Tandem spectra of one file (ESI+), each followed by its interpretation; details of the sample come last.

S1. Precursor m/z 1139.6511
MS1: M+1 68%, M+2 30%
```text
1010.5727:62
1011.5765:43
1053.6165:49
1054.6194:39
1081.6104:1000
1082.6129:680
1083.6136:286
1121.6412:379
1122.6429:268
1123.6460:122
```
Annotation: Unassigned. Retention time: 15.5 min. CE 35.

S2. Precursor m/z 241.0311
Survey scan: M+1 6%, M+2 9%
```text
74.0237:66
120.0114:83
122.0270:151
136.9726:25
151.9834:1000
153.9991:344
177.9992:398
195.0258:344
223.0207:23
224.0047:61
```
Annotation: Level 2: Cystine | C6H12N2O4S2 | [M+H]+ | NC(CSSCC(N)C(=O)O)C(=O)O. Retention time: 23.6 min. CE 35.
Assigned peaks: 74.0237 = C2H4NO2+; 120.0114 = C3H6NO2S+; 122.0270 = C3H8NO2S+; 136.9726 = C3H5O2S2+; 151.9834 = C3H6NO2S2+ loss of C3H7NO2; 153.9991 = C3H8NO2S2+ loss of C3H5NO2; 177.9992 = C5H8NO2S2+ loss of CH5NO2; 195.0258 = C5H11N2O2S2+ loss of CH2O2; 223.0207 = C6H11N2O3S2+ loss of H2O; 224.0047 = C6H10NO4S2+ loss of NH3

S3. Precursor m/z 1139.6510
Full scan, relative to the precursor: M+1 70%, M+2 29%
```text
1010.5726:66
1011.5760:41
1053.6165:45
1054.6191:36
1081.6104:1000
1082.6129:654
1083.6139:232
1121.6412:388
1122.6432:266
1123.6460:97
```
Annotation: Unassigned. Retention time: 15.2 min. CE 35.

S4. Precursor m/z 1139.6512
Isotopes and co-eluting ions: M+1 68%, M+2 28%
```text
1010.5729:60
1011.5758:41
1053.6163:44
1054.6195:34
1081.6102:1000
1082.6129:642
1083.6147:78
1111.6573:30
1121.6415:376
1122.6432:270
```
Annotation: Unknown. Retention time: 15.7 min. CE 35.

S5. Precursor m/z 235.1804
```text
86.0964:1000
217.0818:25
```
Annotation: C14H23N2O+; most likely C14H22N2O as [M+H]+. No structure assigned. Class: Benzene and substituted derivatives. (p = 0.96). Retention time: 16.8 min. CE 35.
Assigned peaks: 86.0964 = C5H12N+

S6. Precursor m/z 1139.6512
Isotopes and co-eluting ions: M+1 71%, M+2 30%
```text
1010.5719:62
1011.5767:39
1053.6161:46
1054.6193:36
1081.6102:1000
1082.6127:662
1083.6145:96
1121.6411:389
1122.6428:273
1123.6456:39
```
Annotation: No annotation. Retention time: 15.5 min. CE 35.

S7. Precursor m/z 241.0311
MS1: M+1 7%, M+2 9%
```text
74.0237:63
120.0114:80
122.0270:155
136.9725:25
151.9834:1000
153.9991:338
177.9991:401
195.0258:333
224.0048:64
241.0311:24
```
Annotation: Cystine, C6H12N2O4S2, [M+H]+, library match (level 2). SMILES C(SSCC(N)C(=O)O)C(N)C(=O)O. Class: Organic acids and derivatives > Carboxylic acids and derivatives. Retention time: 23.5 min. CE 35.
Assigned peaks: 74.0237 = C2H4NO2+; 120.0114 = C3H6NO2S+; 122.0270 = C3H8NO2S+; 136.9725 = C3H5O2S2+; 151.9834 = C3H6NO2S2+ loss of C3H7NO2; 153.9991 = C3H8NO2S2+ loss of C3H5NO2; 177.9991 = C5H8NO2S2+ loss of CH5NO2; 195.0258 = C5H11N2O2S2+ loss of CH2O2; 224.0048 = C6H10NO4S2+ loss of NH3; 241.0311 = C6H13N2O4S2+ precursor

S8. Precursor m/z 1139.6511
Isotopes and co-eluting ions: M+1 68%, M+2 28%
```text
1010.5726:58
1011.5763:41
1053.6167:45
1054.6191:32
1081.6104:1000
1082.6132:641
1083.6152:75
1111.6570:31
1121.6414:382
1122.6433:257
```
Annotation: Unassigned. Retention time: 15.3 min. CE 35.

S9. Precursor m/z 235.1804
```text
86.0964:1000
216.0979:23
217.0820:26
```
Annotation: C14H23N2O+; most likely C14H22N2O as [M+H]+. No structure assigned. (p = 0.99). Retention time: 19.0 min. CE 35.
Assigned peaks: 86.0964 = C5H12N+

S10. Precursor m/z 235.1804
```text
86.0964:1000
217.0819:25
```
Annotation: C14H23N2O+; most likely C14H22N2O as [M+H]+. No structure assigned. Class: Benzene and substituted derivatives. (p = 0.96). Retention time: 18.9 min. CE 35.
Assigned peaks: 86.0964 = C5H12N+

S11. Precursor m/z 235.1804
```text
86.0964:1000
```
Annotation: C14H23N2O+; most likely C14H22N2O as [M+H]+. No structure assigned. (p = 0.92). Retention time: 18.8 min. CE 35.
Assigned peaks: 86.0964 = C5H12N+

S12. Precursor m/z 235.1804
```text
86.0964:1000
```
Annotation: C14H23N2O+; most likely C14H22N2O as [M+H]+. No structure assigned. (p = 0.99). Retention time: 16.5 min. CE 35.
Assigned peaks: 86.0964 = C5H12N+

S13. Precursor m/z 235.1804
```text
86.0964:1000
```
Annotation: C14H23N2O+; most likely C14H22N2O as [M+H]+. No structure assigned. (p = 0.99). Retention time: 18.2 min. CE 35.
Assigned peaks: 86.0964 = C5H12N+

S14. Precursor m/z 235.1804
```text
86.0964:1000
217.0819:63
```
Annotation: C14H23N2O+; most likely C14H22N2O as [M+H]+. No structure assigned. (p = 0.92). Retention time: 19.6 min. CE 35.
Assigned peaks: 86.0964 = C5H12N+

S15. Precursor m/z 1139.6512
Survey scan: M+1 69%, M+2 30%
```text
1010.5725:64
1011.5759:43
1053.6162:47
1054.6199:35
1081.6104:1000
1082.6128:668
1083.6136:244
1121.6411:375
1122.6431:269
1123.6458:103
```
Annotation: Unassigned. Retention time: 15.4 min. CE 35.

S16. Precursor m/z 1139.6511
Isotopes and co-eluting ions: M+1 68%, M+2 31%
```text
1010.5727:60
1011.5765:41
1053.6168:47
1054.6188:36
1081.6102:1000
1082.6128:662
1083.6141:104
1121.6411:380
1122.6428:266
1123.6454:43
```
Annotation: No confident match or formula. Retention time: 15.6 min. CE 35.

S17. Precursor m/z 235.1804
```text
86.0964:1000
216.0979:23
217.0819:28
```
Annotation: C14H23N2O+; most likely C14H22N2O as [M+H]+. No structure assigned. (p = 0.92). Retention time: 18.9 min. CE 35.
Assigned peaks: 86.0964 = C5H12N+

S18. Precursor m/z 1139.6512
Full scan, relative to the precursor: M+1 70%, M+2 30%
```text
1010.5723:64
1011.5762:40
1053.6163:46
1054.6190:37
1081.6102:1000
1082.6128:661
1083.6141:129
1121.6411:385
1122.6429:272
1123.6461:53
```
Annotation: Unassigned. Retention time: 15.6 min. CE 35.

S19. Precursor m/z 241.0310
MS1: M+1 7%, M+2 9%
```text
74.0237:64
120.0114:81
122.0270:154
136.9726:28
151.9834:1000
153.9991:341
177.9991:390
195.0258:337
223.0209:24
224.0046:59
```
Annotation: Neutral formula C6H12N2O4S2 ([M+H]+); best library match Cystine, SMILES NC(CSSCC(N)C(=O)O)C(=O)O. Class: Carboxylic acids and derivatives. Retention time: 23.6 min. CE 35.
Assigned peaks: 74.0237 = C2H4NO2+; 120.0114 = C3H6NO2S+; 122.0270 = C3H8NO2S+; 136.9726 = C3H5O2S2+; 151.9834 = C3H6NO2S2+ loss of C3H7NO2; 153.9991 = C3H8NO2S2+ loss of C3H5NO2; 177.9991 = C5H8NO2S2+ loss of CH5NO2; 195.0258 = C5H11N2O2S2+ loss of CH2O2; 223.0209 = C6H11N2O3S2+ loss of H2O; 224.0046 = C6H10NO4S2+ loss of NH3

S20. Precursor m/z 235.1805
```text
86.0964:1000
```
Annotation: C14H23N2O+; most likely C14H22N2O as [M+H]+. No structure assigned. (p = 0.92). Retention time: 21.9 min. CE 35.
Assigned peaks: 86.0964 = C5H12N+

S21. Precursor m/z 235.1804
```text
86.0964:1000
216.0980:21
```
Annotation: C14H23N2O+; most likely C14H22N2O as [M+H]+. No structure assigned. (p = 0.99). Retention time: 18.3 min. CE 35.
Assigned peaks: 86.0964 = C5H12N+

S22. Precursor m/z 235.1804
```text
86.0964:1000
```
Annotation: C14H23N2O+; most likely C14H22N2O as [M+H]+. No structure assigned. (p = 0.92). Retention time: 18.4 min. CE 35.
Assigned peaks: 86.0964 = C5H12N+

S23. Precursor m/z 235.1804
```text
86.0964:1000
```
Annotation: C14H23N2O+; most likely C14H22N2O as [M+H]+. No structure assigned. (p = 0.99). Retention time: 16.2 min. CE 35.
Assigned peaks: 86.0964 = C5H12N+

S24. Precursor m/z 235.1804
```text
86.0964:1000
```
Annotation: C14H23N2O+; most likely C14H22N2O as [M+H]+. No structure assigned. (p = 0.92). Retention time: 18.4 min. CE 35.
Assigned peaks: 86.0964 = C5H12N+

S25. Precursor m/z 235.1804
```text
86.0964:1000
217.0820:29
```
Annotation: C14H23N2O+; most likely C14H22N2O as [M+H]+. No structure assigned. (p = 0.92). Retention time: 19.7 min. CE 35.
Assigned peaks: 86.0964 = C5H12N+

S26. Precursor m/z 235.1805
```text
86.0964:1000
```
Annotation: C14H23N2O+; most likely C14H22N2O as [M+H]+. No structure assigned. Class: Benzene and substituted derivatives. (p = 0.96). Retention time: 18.8 min. CE 35.
Assigned peaks: 86.0964 = C5H12N+

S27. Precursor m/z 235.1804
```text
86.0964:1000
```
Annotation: C14H23N2O+; most likely C14H22N2O as [M+H]+. No structure assigned. (p = 0.92). Retention time: 19.8 min. CE 35.
Assigned peaks: 86.0964 = C5H12N+

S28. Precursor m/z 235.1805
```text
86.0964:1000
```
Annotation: C14H23N2O+; most likely C14H22N2O as [M+H]+. No structure assigned. (p = 0.99). Retention time: 18.3 min. CE 35.
Assigned peaks: 86.0964 = C5H12N+

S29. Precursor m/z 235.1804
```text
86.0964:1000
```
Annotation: C14H23N2O+; most likely C14H22N2O as [M+H]+. No structure assigned. (p = 0.92). Retention time: 22.2 min. CE 35.
Assigned peaks: 86.0964 = C5H12N+

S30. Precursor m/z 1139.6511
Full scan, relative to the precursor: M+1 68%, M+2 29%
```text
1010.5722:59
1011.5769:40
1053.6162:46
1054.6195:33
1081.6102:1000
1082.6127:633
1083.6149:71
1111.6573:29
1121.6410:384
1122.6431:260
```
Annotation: Unknown. Retention time: 15.3 min. CE 35.

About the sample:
Study organism: Chlamydomonas reinhardtii
Mass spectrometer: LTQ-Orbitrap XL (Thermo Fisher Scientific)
This injection: organism: Chlamydomonas reinhardtii; strain: C-9
Project: Chlamydomonas reinhardtii metabolite analysis
Repository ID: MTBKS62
